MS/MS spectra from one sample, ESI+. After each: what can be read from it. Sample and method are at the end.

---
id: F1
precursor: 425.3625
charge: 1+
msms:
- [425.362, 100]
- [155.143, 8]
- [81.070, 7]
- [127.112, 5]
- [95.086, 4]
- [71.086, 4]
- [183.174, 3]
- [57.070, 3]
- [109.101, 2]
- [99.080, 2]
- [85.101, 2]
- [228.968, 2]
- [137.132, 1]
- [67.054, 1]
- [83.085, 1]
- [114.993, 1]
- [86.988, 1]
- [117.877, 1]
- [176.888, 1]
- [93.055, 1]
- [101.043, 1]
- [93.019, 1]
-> Composition C26H49O4+; not identified further. Estimated probability 1.00. RT 753 s. Energy setting: 23.
Annotated peaks: 57.070 = C4H9+ | 67.054 = C5H7+ | 71.086 = C5H11+ | 81.070 = C6H9+ | 83.085 = C6H11+ | 85.101 = C6H13+ | 93.019 = C2H5O4+ | 93.055 = C3H9O3+ | 95.086 = C7H11+ | 99.080 = C6H11O+ | 109.101 = C8H13+ | 127.112 = C8H15O+ | 137.132 = C10H17+ | 155.143 = C10H19O+ | 183.174 = C12H23O+ | 425.362 = precursor

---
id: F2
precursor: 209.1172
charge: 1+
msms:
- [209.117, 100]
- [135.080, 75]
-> Composition C12H17O3+; not identified further. Estimated probability 0.98. RT 769 s. Energy setting: 23.
Annotated peaks: 135.080 = C9H11O+ | 209.117 = precursor

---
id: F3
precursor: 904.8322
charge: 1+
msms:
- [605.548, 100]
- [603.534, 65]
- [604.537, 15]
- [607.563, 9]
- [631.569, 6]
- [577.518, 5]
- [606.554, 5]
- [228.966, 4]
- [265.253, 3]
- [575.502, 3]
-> Level 3: TG 54:2 | C57H106O6 | [M+NH4]+. RT 771 s. Energy setting: 23.
Annotated peaks: 577.518 = C37H69O4+ | 603.534 = C39H71O4+ | 605.548 = C39H73O4+

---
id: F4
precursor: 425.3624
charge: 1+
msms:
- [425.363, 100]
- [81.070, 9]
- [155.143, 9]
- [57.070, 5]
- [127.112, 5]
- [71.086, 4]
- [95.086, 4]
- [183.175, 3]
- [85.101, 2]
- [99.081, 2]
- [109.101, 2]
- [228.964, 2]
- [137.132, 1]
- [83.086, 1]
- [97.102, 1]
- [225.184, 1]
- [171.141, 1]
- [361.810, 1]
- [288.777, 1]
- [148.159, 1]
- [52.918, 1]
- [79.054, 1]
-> Composition C26H49O4+; not identified further. May be an in-source fragment. Estimated probability 1.00. RT 763 s. Energy setting: 23.
Annotated peaks: 57.070 = C4H9+ | 71.086 = C5H11+ | 79.054 = C6H7+ | 81.070 = C6H9+ | 83.086 = C6H11+ | 85.101 = C6H13+ | 95.086 = C7H11+ | 97.102 = C7H13+ | 99.081 = C6H11O+ | 109.101 = C8H13+ | 127.112 = C8H15O+ | 137.132 = C10H17+ | 155.143 = C10H19O+ | 183.175 = C12H23O+ | 225.184 = C14H25O2+ | 425.363 = precursor

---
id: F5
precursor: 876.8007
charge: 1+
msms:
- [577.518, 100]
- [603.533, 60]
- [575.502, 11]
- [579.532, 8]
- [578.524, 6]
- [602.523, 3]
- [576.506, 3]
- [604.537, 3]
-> Lipid: TG 52:2 (C55H102O6, [M+NH4]+). RT 767 s. Energy setting: 23.
Annotated peaks: 575.502 = C37H67O4+ | 577.518 = C37H69O4+ | 603.533 = C39H71O4+

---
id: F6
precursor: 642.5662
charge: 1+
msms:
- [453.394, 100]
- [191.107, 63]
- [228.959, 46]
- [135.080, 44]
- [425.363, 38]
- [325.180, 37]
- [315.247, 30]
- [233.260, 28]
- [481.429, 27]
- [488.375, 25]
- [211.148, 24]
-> Tentative composition C38H76NO6+. RT 744 s. Energy setting: 23.
Annotated peaks: 135.080 = C9H11O+ | 191.107 = C12H15O2+ | 211.148 = C16H19+ | 425.363 = C26H49O4+ | 453.394 = C28H53O4+

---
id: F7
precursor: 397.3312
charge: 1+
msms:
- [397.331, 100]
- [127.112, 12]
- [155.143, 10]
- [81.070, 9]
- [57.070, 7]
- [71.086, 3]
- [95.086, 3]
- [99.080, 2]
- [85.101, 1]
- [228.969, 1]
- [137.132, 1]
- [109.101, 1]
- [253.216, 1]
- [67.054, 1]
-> Composition C24H45O4+; not identified further. Estimated probability 0.99. RT 751 s. Energy setting: 23.
Annotated peaks: 57.070 = C4H9+ | 67.054 = C5H7+ | 71.086 = C5H11+ | 81.070 = C6H9+ | 85.101 = C6H13+ | 95.086 = C7H11+ | 99.080 = C6H11O+ | 109.101 = C8H13+ | 127.112 = C8H15O+ | 137.132 = C10H17+ | 155.143 = C10H19O+ | 253.216 = C16H29O2+ | 397.331 = precursor

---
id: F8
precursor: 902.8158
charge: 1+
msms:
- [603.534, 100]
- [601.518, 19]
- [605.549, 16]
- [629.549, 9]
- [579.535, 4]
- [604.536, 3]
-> Level 3: TG 54:3 | C57H104O6 | [M+NH4]+. RT 750 s. Energy setting: 23.
Annotated peaks: 601.518 = C39H69O4+ | 603.534 = C39H71O4+ | 605.549 = C39H73O4+ | 629.549 = C41H73O4+

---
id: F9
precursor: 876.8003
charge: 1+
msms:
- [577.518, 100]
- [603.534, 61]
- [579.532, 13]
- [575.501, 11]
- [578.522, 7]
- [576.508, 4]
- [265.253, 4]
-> Level 3: TG 52:2 | C55H102O6 | [M+NH4]+. RT 755 s. Energy setting: 23.
Annotated peaks: 577.518 = C37H69O4+ | 603.534 = C39H71O4+

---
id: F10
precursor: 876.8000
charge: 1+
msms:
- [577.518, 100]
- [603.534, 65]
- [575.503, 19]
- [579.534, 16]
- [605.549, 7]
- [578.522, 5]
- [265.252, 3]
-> Level 3: TG 52:2 | C55H102O6 | [M+NH4]+. RT 744 s. Energy setting: 23.
Annotated peaks: 575.503 = C37H67O4+ | 577.518 = C37H69O4+ | 579.534 = C37H71O4+ | 603.534 = C39H71O4+ | 605.549 = C39H73O4+

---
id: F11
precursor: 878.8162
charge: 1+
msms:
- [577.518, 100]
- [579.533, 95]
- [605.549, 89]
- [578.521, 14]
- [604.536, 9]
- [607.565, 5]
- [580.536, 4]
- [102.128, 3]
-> Lipid: TG 52:1 (C55H104O6, [M+NH4]+). RT 766 s. Energy setting: 23.
Annotated peaks: 577.518 = C37H69O4+ | 579.533 = C37H71O4+ | 605.549 = C39H73O4+ | 607.565 = C39H75O4+

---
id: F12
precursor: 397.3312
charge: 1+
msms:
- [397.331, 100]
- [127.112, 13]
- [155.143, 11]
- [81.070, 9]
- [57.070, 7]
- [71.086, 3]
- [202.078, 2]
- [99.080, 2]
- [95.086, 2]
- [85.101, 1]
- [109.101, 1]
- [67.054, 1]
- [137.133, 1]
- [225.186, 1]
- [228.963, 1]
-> Composition C24H45O4+; not identified further. May be an in-source fragment. Estimated probability 0.99. RT 761 s. Energy setting: 23.
Annotated peaks: 57.070 = C4H9+ | 67.054 = C5H7+ | 71.086 = C5H11+ | 81.070 = C6H9+ | 85.101 = C6H13+ | 95.086 = C7H11+ | 99.080 = C6H11O+ | 109.101 = C8H13+ | 127.112 = C8H15O+ | 137.133 = C10H17+ | 155.143 = C10H19O+ | 225.186 = C14H25O2+ | 397.331 = precursor

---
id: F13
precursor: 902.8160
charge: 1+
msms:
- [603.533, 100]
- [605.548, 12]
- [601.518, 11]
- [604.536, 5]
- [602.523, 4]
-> Lipid: TG 54:3 (C57H104O6, [M+NH4]+). Sum composition; the individual chains are not resolved. RT 761 s. Energy setting: 23.
Annotated peaks: 601.518 = C39H69O4+ | 603.533 = C39H71O4+

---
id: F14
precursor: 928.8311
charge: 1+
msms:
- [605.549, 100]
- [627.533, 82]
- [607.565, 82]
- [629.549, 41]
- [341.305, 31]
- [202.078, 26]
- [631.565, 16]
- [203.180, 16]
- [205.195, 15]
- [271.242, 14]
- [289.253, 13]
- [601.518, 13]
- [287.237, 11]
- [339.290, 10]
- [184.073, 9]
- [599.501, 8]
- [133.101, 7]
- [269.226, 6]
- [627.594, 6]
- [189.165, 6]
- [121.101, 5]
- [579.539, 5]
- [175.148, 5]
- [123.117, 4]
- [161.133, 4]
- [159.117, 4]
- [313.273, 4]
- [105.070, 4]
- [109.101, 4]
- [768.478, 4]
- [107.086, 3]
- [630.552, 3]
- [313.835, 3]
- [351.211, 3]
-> Lipid: TG 56:4 (C59H106O6, [M+NH4]+). Sum composition; the individual chains are not resolved. RT 763 s. Energy setting: 23.
Annotated peaks: 121.101 = C9H13+ | 123.117 = C9H15+ | 133.101 = C10H13+ | 161.133 = C12H17+ | 175.148 = C13H19+ | 202.078 = C16H10+• | 203.180 = C15H23+ | 205.195 = C15H25+ | 269.226 = C20H29+ | 271.242 = C20H31+ | 287.237 = C20H31O+ | 289.253 = C20H33O+ | 339.290 = C21H39O3+ | 341.305 = C21H41O3+ | 599.501 = C39H67O4+ | 601.518 = C39H69O4+ | 605.549 = C39H73O4+ | 607.565 = C39H75O4+ | 627.533 = C41H71O4+ | 629.549 = C41H73O4+ | 631.565 = C41H75O4+

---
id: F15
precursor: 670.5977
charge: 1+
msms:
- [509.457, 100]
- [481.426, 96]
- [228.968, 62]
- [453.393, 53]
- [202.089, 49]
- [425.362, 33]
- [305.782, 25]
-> C40H80NO6+; most likely C40H76O6 as [M+NH4]+. No structure assigned. Estimated probability 0.99. RT 758 s. Energy setting: 23.
Annotated peaks: 425.362 = C26H49O4+ | 453.393 = C28H53O4+ | 481.426 = C30H57O4+ | 509.457 = C32H61O4+

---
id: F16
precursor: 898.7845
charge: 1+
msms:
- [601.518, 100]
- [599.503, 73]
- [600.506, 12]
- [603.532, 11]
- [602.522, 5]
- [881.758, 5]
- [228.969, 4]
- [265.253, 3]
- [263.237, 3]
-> C57H104NO6+; most likely C57H100O6 as [M+NH4]+. No structure assigned. Class: Glycerolipids. Estimated probability 0.97. RT 747 s. Energy setting: 23.
Annotated peaks: 599.503 = C39H67O4+ | 601.518 = C39H69O4+ | 881.758 = C57H101O6+

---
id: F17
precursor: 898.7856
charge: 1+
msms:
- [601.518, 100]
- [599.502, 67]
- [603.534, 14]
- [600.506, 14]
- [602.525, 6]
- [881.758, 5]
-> C57H104NO6+; most likely C57H100O6 as [M+NH4]+. No structure assigned. Estimated probability 0.97. RT 758 s. Energy setting: 23.
Annotated peaks: 599.502 = C39H67O4+ | 601.518 = C39H69O4+ | 603.534 = C39H71O4+ | 881.758 = C57H101O6+

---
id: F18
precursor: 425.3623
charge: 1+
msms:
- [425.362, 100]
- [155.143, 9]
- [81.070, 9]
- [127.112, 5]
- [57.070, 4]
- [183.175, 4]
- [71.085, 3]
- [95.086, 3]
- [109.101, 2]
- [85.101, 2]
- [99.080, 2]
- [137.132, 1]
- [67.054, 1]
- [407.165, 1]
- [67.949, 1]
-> Composition C26H49O4+; not identified further. May be an in-source fragment. Estimated probability 1.00. RT 741 s. Energy setting: 23.
Annotated peaks: 57.070 = C4H9+ | 67.054 = C5H7+ | 71.085 = C5H11+ | 81.070 = C6H9+ | 85.101 = C6H13+ | 95.086 = C7H11+ | 99.080 = C6H11O+ | 109.101 = C8H13+ | 127.112 = C8H15O+ | 137.132 = C10H17+ | 155.143 = C10H19O+ | 183.175 = C12H23O+ | 425.362 = precursor

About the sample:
Organism or sample type: Homo sapiens
Instrument: Thermo Orbitrap Exploris 240
Study design: Human fibroblasts were infected with HCMV or mock-infected and fed a deuterium-labeled LPC(17:0) tracer or ethanol vehicle. Lipids were extracted at 24, 48 and 72 hours post infection to measure PC synthesis via the Lands cycle.
Treatment: HCMV infection (TB40/E-GFP)
Material: cultured fibroblast cells
Strain: HFF-hTERT fibroblasts
Time: 72 hours post infection
Run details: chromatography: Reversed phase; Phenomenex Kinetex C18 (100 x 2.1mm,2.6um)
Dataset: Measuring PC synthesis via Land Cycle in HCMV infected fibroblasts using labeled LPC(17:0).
